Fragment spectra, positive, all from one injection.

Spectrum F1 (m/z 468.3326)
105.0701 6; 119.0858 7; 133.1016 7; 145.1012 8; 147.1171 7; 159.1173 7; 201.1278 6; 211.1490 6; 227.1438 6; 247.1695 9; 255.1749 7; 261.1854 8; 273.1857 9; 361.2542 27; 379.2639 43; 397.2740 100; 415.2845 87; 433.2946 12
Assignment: Ion formula C26H46NO6+; adduct and structure open. Likely class: Steroids and steroid derivatives. Estimated probability 0.95. Retention 4.3 min.

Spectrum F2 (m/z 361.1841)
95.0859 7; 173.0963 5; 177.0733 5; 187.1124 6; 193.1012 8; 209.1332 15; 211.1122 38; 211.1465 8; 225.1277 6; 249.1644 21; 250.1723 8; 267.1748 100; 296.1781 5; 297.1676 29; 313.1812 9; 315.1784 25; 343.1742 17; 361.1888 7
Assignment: The ion is best explained as C21H29O3S+. Retention 4.3 min.

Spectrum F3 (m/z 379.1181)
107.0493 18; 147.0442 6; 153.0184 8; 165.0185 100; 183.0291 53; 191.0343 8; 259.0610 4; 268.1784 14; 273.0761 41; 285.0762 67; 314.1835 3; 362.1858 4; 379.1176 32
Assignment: C22H19O6+; most likely C22H18O6 as [M+H]+. No structure assigned. Likely class: Diarylheptanoids. Estimated probability 0.99. Retention 4.3 min.
Candidates for C22H18O6 [M+H]+, with the chance of each: Phelligrin A, O=C1CC(c2ccc(O)cc2)Oc2cc(O)c(Cc3ccccc3O)c(O)c21 (0.13); O=C1CC(c2ccc(O)cc2)Oc2c(Cc3ccccc3O)c(O)cc(O)c21 (in silico) (0.04); something else (0.83)

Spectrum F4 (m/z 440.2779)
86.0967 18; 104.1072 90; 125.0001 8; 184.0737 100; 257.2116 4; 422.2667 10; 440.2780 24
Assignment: lysophosphatidylcholine; LPC 12:0; C20H42NO7P; [M+H]+. The spectrum gives chain length, not branching or attachment site. Retention 4.3 min.

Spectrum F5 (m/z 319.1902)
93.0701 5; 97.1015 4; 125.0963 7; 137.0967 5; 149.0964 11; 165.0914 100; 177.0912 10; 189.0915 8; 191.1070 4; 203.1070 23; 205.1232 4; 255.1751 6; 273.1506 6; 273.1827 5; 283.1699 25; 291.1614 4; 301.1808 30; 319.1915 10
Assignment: Ion formula C19H27O4+; adduct and structure open. Estimated probability 1.00. Retention 4.4 min.

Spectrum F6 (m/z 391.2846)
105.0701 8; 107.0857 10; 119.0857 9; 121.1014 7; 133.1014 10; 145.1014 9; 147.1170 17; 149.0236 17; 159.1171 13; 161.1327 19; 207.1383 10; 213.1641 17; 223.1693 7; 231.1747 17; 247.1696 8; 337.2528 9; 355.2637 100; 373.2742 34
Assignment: Neutral formula C24H40O5 ([M+H-H2O]+); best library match cholic acid, SMILES CC(CCC(=O)O)C1CCC2C3C(O)CC4CC(O)CCC4(C)C3CC(O)C12C. Retention 4.4 min.

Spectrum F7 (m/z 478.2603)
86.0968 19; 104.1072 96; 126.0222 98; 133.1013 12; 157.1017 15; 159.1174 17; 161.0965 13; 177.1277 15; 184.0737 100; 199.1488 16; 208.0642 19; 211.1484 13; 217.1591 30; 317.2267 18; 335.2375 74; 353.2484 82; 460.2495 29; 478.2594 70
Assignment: No confident match or formula. Retention 4.4 min.

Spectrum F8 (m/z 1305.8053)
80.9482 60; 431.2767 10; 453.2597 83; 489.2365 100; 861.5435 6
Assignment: Not annotated. Retention 4.4 min.

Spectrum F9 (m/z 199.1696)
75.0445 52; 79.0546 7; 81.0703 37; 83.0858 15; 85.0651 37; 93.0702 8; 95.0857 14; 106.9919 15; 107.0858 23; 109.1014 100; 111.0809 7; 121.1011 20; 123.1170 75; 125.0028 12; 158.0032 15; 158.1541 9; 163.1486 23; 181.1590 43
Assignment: C12H23O2+; most likely C12H22O2 as [M+H]+. No structure assigned. Estimated probability 0.97. Retention 4.5 min.

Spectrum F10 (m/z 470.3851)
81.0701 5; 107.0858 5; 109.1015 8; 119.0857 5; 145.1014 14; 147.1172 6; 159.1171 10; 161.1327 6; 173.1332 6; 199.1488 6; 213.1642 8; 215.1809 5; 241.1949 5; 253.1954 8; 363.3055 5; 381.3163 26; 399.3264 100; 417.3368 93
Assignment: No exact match. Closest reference: trihydroxycholestanoic acid, CC(CCCC(C)C1CCC2C3C(O)CC4CC(O)CCC4(C)C3CC(O)C12C)C(=O)O ([M+NH4]+ 468.3684), shifted by +2.0157 (+H2). Likely C27H48O5, observed as [M+NH4]+. Reads as two more hydrogens (a reduced form). Treat the relationship as a lead only. Retention 4.5 min.

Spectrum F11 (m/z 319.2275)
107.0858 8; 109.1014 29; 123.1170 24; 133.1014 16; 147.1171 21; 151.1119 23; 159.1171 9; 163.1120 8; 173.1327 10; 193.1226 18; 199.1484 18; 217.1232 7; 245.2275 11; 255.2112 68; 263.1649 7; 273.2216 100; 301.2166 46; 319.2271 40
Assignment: Ion formula C20H31O3+; adduct and structure open. Estimated probability 1.00. Retention 4.5 min.

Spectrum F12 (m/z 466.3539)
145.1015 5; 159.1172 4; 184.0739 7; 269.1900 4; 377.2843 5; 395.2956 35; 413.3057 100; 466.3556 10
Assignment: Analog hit: trihydroxycholestanoic acid | CC(CCCC(C)C1CCC2C3C(O)CC4CC(O)CCC4(C)C3CC(O)C12C)C(=O)O | [M+NH4]+ | delta -2.0157 | -H2. Ion C27H48NO5+, neutral C27H44O5. Treat the relationship as a lead only. Retention 4.6 min.

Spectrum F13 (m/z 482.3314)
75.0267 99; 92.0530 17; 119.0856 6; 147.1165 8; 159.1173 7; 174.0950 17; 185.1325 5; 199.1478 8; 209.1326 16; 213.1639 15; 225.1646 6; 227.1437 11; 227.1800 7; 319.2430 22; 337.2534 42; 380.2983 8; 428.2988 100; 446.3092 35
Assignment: C27H48NO4S+; most likely C27H47NO4S as [M+H]+. No structure assigned. Likely class: Steroids and steroid derivatives. Estimated probability 0.97. Retention 4.6 min.
Candidates for C27H47NO4S [M+H]+, with the chance of each: CSCCNC(=O)CCC(C)C1CCC2C3C(O)CC4CC(O)CCC4(C)C3CC(O)C12C (0.45); CSCCNC(=O)CCC(C)C1CCC2C3C(O)C(O)C4CC(O)CCC4(C)C3CCC12C (0.14); CSCCNC(=O)CCC(C)C1C(O)CC2C3C(O)CC4CC(O)CCC4(C)C3CCC21C (in silico) (0.03); something else (0.38)

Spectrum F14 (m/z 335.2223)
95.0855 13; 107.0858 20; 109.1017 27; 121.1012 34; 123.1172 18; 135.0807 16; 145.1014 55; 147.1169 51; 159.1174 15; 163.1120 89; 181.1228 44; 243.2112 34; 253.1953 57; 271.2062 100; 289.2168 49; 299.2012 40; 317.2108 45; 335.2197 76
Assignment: [M+H]+ of C20H30O4; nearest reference C=CC1(C)CC(O)C2(CCC3C(C)(C(=O)O)CCCC3(C)C2=O)C1, or a close isomer. Retention 4.7 min.

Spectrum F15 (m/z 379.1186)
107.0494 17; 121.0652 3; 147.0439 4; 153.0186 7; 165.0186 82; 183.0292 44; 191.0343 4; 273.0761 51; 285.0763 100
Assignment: C22H19O6+; most likely C22H18O6 as [M+H]+. No structure assigned. Likely class: Diarylheptanoids. Estimated probability 1.00. Retention 4.7 min.
Candidates for C22H18O6 [M+H]+, with the chance of each: Phelligrin A, O=C1CC(c2ccc(O)cc2)Oc2cc(O)c(Cc3ccccc3O)c(O)c21 (0.13); O=C1CC(c2ccc(O)cc2)Oc2c(Cc3ccccc3O)c(O)cc(O)c21 (in silico) (0.04); something else (0.83)

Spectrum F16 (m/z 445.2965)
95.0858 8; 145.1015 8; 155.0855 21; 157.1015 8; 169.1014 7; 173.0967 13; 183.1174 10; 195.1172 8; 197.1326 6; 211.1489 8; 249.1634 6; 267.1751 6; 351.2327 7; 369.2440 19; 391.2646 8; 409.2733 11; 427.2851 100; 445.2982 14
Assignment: Ion formula C27H41O5+; adduct and structure open. Estimated probability 1.00. Retention 4.8 min.

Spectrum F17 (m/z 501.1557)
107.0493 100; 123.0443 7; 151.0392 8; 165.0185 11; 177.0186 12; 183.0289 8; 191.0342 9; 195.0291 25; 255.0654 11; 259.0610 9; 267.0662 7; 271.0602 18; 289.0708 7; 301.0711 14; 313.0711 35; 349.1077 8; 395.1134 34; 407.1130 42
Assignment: C29H25O8+; most likely C29H24O8 as [M+H]+. No structure assigned. Estimated probability 0.97. Retention 4.8 min.
Candidates for C29H24O8 [M+H]+, with the chance of each: gericudranin D, O=C1c2c(O)c(Cc3ccc(O)cc3)c(O)c(Cc3ccc(O)cc3)c2OC(c2ccc(O)cc2)C1O (0.14); something else (0.86)

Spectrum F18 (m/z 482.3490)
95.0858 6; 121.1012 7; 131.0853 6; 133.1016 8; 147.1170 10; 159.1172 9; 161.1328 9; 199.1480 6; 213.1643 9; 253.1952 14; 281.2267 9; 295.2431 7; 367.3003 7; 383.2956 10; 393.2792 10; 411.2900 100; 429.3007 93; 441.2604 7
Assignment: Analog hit: trihydroxycholestanoic acid | CC(CCCC(C)C1CCC2C3C(O)CC4CC(O)CCC4(C)C3CC(O)C12C)C(=O)O | [M+NH4]+ | delta +13.9793 | +O -H2. That gives C27H44O6 ([M+NH4]+). Suggests CH2 oxidized to a carbonyl. The link is tentative. Retention 4.8 min.

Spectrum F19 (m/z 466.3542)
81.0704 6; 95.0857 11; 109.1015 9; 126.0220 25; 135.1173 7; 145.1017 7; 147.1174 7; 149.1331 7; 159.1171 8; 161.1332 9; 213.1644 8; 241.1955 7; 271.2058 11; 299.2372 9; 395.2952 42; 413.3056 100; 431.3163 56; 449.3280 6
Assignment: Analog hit: trihydroxycholestanoic acid | CC(CCCC(C)C1CCC2C3C(O)CC4CC(O)CCC4(C)C3CC(O)C12C)C(=O)O | [M+NH4]+ | delta -2.0157 | -H2. That gives C27H44O5 ([M+NH4]+). The formula is firmer than the structure. Retention 4.9 min.

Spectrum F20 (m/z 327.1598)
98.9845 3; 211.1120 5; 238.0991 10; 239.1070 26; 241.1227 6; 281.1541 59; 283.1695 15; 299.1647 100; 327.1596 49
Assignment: Ion formula C20H23O4+; adduct and structure open. Estimated probability 1.00. Retention 4.9 min.
Candidates for C20H22O4 [M+H]+, with the chance of each: triptonolide, CC(C)c1ccc2c(c1O)C(=O)CC1C3=C(CCC21C)C(=O)OC3 (0.24); CC(C)C1=CC2=CC3OC(=O)C4(C)CCC=C(C2=C(O)C1=O)C34C (0.11); CC(C)c1cc2c(cc1O)C1(C)CCCC3(C)C(=O)OC(=C31)C2=O (0.09); Triptoquinonide, CC(C)C1=CC(=O)C2=C(CCC3C4=C(CCC23C)C(=O)OC4)C1=O (0.05); something else (0.51)

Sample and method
Sample origin: Mus musculus
Instrument: Q Exactive
Material: feces
Title: IHCair BSH mouse fecal QE
Keywords: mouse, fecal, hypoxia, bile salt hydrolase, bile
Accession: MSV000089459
